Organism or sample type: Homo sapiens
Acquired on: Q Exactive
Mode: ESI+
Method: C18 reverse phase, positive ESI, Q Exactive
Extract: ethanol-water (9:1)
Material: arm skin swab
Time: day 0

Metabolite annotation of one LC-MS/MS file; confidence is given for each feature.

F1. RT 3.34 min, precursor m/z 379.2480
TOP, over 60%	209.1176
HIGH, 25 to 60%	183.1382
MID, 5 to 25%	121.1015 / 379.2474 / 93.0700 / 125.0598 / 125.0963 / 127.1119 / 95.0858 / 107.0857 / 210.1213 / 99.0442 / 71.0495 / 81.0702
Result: Composition C22H35O5+; not identified further.
Peak formulas, by exact mass: 379.2474: C22H35O5+ (precursor); 209.1176: C12H17O3+; 183.1382: C11H19O2+; 127.1119: C8H15O+; 125.0963: C8H13O+; 125.0598: C7H9O2+; 121.1015: C9H13+; 107.0857: C8H11+; 99.0442: C5H7O2+; 95.0858: C7H11+; 93.0700: C7H9+; 81.0702: C6H9+; 71.0495: C4H7O+

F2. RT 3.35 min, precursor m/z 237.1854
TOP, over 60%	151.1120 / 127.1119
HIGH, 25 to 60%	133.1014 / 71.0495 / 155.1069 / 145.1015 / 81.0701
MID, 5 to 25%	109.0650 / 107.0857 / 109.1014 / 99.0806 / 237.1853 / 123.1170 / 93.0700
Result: Composition C15H25O2+; not identified further.
Peak formulas, by exact mass: 237.1853: C15H25O2+ (precursor); 155.1069: C9H15O2+ (loss of C6H10); 151.1120: C10H15O+ (loss of C5H10O); 133.1014: C10H13+; 127.1119: C8H15O+; 123.1170: C9H15+; 109.1014: C8H13+; 109.0650: C7H9O+; 107.0857: C8H11+; 99.0806: C6H11O+; 93.0700: C7H9+; 81.0701: C6H9+; 71.0495: C4H7O+

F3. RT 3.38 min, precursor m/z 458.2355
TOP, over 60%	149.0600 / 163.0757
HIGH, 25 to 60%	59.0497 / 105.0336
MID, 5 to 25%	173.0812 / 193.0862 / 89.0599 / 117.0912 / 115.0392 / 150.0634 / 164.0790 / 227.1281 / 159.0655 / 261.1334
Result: Ion C22H36NO9+, likely [M+NH4]+ of C22H32O9; structure open. Class: Benzene and substituted derivatives.
Peak formulas, by exact mass: 261.1334: C12H21O6+; 227.1281: C12H19O4+; 193.0862: C11H13O3+; 173.0812: C8H13O4+; 163.0757: C10H11O2+; 159.0655: C7H11O4+; 149.0600: C9H9O2+; 117.0912: C6H13O2+; 115.0392: C5H7O3+; 105.0336: C7H5O+; 89.0599: C4H9O2+; 59.0497: C3H7O+

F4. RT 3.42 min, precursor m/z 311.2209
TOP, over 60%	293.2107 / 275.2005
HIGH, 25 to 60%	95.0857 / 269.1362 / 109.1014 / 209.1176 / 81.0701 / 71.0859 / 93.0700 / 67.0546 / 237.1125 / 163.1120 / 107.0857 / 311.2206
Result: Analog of FA 18:2;O; mass difference +13.9793, +O -H2. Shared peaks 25, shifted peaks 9. Formula C18H30O4, [M+H]+. The link is tentative.
Peak formulas, by exact mass: 311.2206: C18H31O4+ (precursor); 293.2107: C18H29O3+ (loss of H2O); 275.2005: C18H27O2+ (loss of 2 H2O); 163.1120: C11H15O+; 109.1014: C8H13+; 107.0857: C8H11+; 95.0857: C7H11+; 93.0700: C7H9+; 81.0701: C6H9+; 71.0859: C5H11+; 67.0546: C5H7+

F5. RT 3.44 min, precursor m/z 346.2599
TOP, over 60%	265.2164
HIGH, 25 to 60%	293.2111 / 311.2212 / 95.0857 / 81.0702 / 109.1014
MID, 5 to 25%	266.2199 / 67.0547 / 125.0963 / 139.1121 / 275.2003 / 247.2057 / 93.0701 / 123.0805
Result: Ion C18H36NO5+, likely [M+NH4]+ of C18H32O5; structure open.
Peak formulas, by exact mass: 311.2212: C18H31O4+ (loss of H2O + NH3); 293.2111: C18H29O3+ (loss of 2 H2O + NH3); 275.2003: C18H27O2+ (loss of H9NO3); 265.2164: C17H29O2+ (loss of CH7NO3); 247.2057: C17H27O+ (loss of CH9NO4); 139.1121: C9H15O+; 125.0963: C8H13O+; 123.0805: C8H11O+; 109.1014: C8H13+; 95.0857: C7H11+; 93.0701: C7H9+; 81.0702: C6H9+; 67.0547: C5H7+

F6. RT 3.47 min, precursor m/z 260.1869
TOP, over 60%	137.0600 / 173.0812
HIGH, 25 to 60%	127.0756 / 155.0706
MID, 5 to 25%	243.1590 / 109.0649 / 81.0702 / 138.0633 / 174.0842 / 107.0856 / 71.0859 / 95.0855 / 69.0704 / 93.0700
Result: Ion C13H26NO4+, likely [M+NH4]+ of C13H22O4; structure open.
Peak formulas, by exact mass: 243.1590: C13H23O4+ (loss of NH3); 173.0812: C8H13O4+ (loss of C5H13N); 137.0600: C8H9O2+; 127.0756: C7H11O2+; 109.0649: C7H9O+; 107.0856: C8H11+; 95.0855: C7H11+; 93.0700: C7H9+; 81.0702: C6H9+; 71.0859: C5H11+; 69.0704: C5H9+

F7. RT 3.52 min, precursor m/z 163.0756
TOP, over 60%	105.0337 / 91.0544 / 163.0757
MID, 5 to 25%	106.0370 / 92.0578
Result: Composition C10H11O2+; not identified further.
Peak formulas, by exact mass: 163.0757: C10H11O2+ (precursor); 105.0337: C7H5O+ (loss of C3H6O); 91.0544: C7H7+ (loss of C3H4O2)
Chance of each structure: Allyl benzoate, C=CCOC(=O)c1ccccc1 as [M+H]+ (29%); Benzoylacetone, CC(=O)CC(=O)c1ccccc1 as [M+H]+ (24%); 3-hydroxypropyl benzoate, O=C(OCCCO)c1ccccc1 as [M+H-H2O]+ (4%); cyclopropyl benzoate, O=C(OC1CC1)c1ccccc1 as [M+H]+ (3%); something else (40%)

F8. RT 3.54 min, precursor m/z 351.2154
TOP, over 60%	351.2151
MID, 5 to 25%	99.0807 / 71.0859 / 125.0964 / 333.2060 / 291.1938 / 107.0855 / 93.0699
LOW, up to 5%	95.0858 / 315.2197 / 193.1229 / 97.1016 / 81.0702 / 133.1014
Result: Best ion formula, uncertain: C20H31O5+.
Peak formulas, by exact mass: 351.2151: C20H31O5+ (precursor); 333.2060: C20H29O4+ (loss of H2O); 193.1229: C12H17O2+; 133.1014: C10H13+; 125.0964: C8H13O+; 107.0855: C8H11+; 99.0807: C6H11O+; 97.1016: C7H13+; 95.0858: C7H11+; 93.0699: C7H9+; 81.0702: C6H9+; 71.0859: C5H11+

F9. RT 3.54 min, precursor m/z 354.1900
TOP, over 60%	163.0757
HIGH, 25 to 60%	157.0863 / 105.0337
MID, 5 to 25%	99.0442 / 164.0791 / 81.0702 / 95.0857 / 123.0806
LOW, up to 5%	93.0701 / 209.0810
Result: Ion C18H28NO6+, likely [M+NH4]+ of C18H24O6; structure open. Class: Benzene and substituted derivatives.
Peak formulas, by exact mass: 209.0810: C11H13O4+; 163.0757: C10H11O2+; 157.0863: C8H13O3+; 123.0806: C8H11O+; 105.0337: C7H5O+; 99.0442: C5H7O2+; 95.0857: C7H11+; 93.0701: C7H9+; 81.0702: C6H9+

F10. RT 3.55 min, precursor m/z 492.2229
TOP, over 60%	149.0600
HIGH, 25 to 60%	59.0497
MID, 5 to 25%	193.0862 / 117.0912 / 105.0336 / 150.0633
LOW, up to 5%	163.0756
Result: Ion C25H34NO9+, likely [M+NH4]+ of C25H30O9; structure open. Class: Benzene and substituted derivatives.
Peak formulas, by exact mass: 193.0862: C11H13O3+; 163.0756: C10H11O2+; 149.0600: C9H9O2+; 117.0912: C6H13O2+; 105.0336: C7H5O+; 59.0497: C3H7O+

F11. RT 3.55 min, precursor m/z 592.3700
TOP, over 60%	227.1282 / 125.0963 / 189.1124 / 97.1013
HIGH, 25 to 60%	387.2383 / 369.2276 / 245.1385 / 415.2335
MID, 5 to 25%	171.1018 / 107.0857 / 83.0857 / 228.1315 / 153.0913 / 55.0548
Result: Ion C29H54NO11+, likely [M+NH4]+ of C29H50O11; structure open.
Peak formulas, by exact mass: 415.2335: C21H35O8+; 387.2383: C20H35O7+; 369.2276: C20H33O6+; 245.1385: C12H21O5+; 227.1282: C12H19O4+; 189.1124: C9H17O4+; 171.1018: C9H15O3+; 153.0913: C9H13O2+; 125.0963: C8H13O+; 107.0857: C8H11+; 97.1013: C7H13+; 83.0857: C6H11+; 55.0548: C4H7+

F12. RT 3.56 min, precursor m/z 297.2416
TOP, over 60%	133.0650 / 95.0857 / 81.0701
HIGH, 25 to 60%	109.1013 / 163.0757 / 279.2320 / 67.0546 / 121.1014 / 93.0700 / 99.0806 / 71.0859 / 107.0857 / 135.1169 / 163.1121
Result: Composition C18H33O3+; not identified further.
Peak formulas, by exact mass: 279.2320: C18H31O2+ (loss of H2O); 163.1121: C11H15O+; 135.1169: C10H15+; 133.0650: C9H9O+; 121.1014: C9H13+; 109.1013: C8H13+; 107.0857: C8H11+; 99.0806: C6H11O+; 95.0857: C7H11+; 93.0700: C7H9+; 81.0701: C6H9+; 71.0859: C5H11+; 67.0546: C5H7+

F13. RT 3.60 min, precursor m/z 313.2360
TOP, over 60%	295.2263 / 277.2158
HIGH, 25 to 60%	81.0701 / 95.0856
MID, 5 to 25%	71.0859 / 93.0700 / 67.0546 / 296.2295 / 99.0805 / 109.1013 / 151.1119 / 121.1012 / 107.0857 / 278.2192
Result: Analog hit: FA 18:2;O3 | [M+H-H2O]+ | delta +2.0157 | +H2. (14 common, 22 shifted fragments) Ion formula C18H33O4+. Suggests two more hydrogens (a reduced form). Treat the relationship as a lead only.
Peak formulas, by exact mass: 295.2263: C18H31O3+ (loss of H2O); 277.2158: C18H29O2+ (loss of 2 H2O); 151.1119: C10H15O+; 121.1012: C9H13+; 109.1013: C8H13+; 107.0857: C8H11+; 99.0805: C6H11O+; 95.0856: C7H11+; 93.0700: C7H9+; 81.0701: C6H9+; 71.0859: C5H11+; 67.0546: C5H7+

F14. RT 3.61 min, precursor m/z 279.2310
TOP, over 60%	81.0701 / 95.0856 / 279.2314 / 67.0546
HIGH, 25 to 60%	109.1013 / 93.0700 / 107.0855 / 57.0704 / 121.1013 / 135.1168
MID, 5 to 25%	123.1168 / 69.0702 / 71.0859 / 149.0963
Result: Composition C18H31O2+; not identified further. Class: Fatty Acyls.
Peak formulas, by exact mass: 279.2314: C18H31O2+ (precursor); 149.0963: C10H13O+; 135.1168: C10H15+; 123.1168: C9H15+; 121.1013: C9H13+; 109.1013: C8H13+; 107.0855: C8H11+; 95.0856: C7H11+; 93.0700: C7H9+; 81.0701: C6H9+; 71.0859: C5H11+; 69.0702: C5H9+; 67.0546: C5H7+; 57.0704: C4H9+

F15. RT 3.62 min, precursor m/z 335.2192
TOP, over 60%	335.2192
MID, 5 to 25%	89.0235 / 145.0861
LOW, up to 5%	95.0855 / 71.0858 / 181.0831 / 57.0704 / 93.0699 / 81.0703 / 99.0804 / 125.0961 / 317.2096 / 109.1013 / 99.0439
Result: Ion C18H32NaO4+, likely [M+Na]+ of C18H32O4; structure open.
Peak formulas, by exact mass: 335.2192: C18H32NaO4+ (precursor); 317.2096: C18H30NaO3+ (loss of H2O); 181.0831: C8H14NaO3+; 145.0861: C7H13O3+; 125.0961: C8H13O+; 109.1013: C8H13+; 99.0804: C6H11O+; 99.0439: C5H7O2+; 95.0855: C7H11+; 93.0699: C7H9+; 89.0235: C3H5O3+; 81.0703: C6H9+; 71.0858: C5H11+; 57.0704: C4H9+

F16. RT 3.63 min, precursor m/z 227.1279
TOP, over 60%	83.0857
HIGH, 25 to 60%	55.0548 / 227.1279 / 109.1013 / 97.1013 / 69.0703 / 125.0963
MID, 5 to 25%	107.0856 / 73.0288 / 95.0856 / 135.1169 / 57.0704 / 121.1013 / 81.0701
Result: Composition C12H19O4+; not identified further.
Peak formulas, by exact mass: 227.1279: C12H19O4+ (precursor); 135.1169: C10H15+ (loss of C2H4O4); 125.0963: C8H13O+; 121.1013: C9H13+; 109.1013: C8H13+; 107.0856: C8H11+; 97.1013: C7H13+; 95.0856: C7H11+; 83.0857: C6H11+; 81.0701: C6H9+; 73.0288: C3H5O2+; 69.0703: C5H9+; 57.0704: C4H9+; 55.0548: C4H7+

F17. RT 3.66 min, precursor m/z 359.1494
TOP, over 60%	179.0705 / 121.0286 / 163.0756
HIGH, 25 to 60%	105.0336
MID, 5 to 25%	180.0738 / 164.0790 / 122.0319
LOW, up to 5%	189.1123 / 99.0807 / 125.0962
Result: Ion C20H23O6+, likely [M+H]+ of C20H22O6; structure open. Class: Benzene and substituted derivatives.
Peak formulas, by exact mass: 189.1123: C9H17O4+; 179.0705: C10H11O3+; 163.0756: C10H11O2+; 125.0962: C8H13O+; 121.0286: C7H5O2+; 105.0336: C7H5O+; 99.0807: C6H11O+

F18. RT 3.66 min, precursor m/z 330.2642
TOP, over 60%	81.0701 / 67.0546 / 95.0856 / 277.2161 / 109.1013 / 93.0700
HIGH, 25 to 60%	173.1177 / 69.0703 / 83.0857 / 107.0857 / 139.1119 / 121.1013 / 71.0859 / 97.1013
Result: Composition C18H36NO4+; not identified further.
Peak formulas, by exact mass: 277.2161: C18H29O2+ (loss of 2 H2O + NH3); 173.1177: C9H17O3+; 139.1119: C9H15O+; 121.1013: C9H13+; 109.1013: C8H13+; 107.0857: C8H11+; 97.1013: C7H13+; 95.0856: C7H11+; 93.0700: C7H9+; 83.0857: C6H11+; 81.0701: C6H9+; 71.0859: C5H11+; 69.0703: C5H9+; 67.0546: C5H7+

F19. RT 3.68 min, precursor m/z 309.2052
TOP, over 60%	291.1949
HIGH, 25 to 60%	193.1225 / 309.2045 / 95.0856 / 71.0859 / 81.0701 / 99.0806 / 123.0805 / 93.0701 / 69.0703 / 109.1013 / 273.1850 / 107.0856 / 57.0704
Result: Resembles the [M+H]+ spectrum of FA 18:3;O (m/z 295.2268); the precursor differs by +O -H2. 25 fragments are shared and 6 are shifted. Ion C18H29O4+, neutral C18H28O4. The formula is firmer than the structure.
Peak formulas, by exact mass: 309.2045: C18H29O4+ (precursor); 291.1949: C18H27O3+ (loss of H2O); 193.1225: C12H17O2+; 123.0805: C8H11O+; 109.1013: C8H13+; 107.0856: C8H11+; 99.0806: C6H11O+; 95.0856: C7H11+; 93.0701: C7H9+; 81.0701: C6H9+; 71.0859: C5H11+; 69.0703: C5H9+; 57.0704: C4H9+

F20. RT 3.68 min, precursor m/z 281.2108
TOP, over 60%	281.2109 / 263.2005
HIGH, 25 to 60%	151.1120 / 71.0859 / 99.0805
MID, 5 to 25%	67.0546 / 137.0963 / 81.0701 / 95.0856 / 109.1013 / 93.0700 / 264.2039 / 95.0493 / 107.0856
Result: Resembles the [M+H-H2O]+ spectrum of FA 18:1;O2 (m/z 297.2424); the precursor differs by -CH4. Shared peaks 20, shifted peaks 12. Ion formula C17H29O3+. The link is tentative.
Peak formulas, by exact mass: 281.2109: C17H29O3+ (precursor); 263.2005: C17H27O2+ (loss of H2O); 151.1120: C10H15O+; 137.0963: C9H13O+; 109.1013: C8H13+; 107.0856: C8H11+; 99.0805: C6H11O+; 95.0856: C7H11+; 93.0700: C7H9+; 81.0701: C6H9+; 71.0859: C5H11+; 67.0546: C5H7+
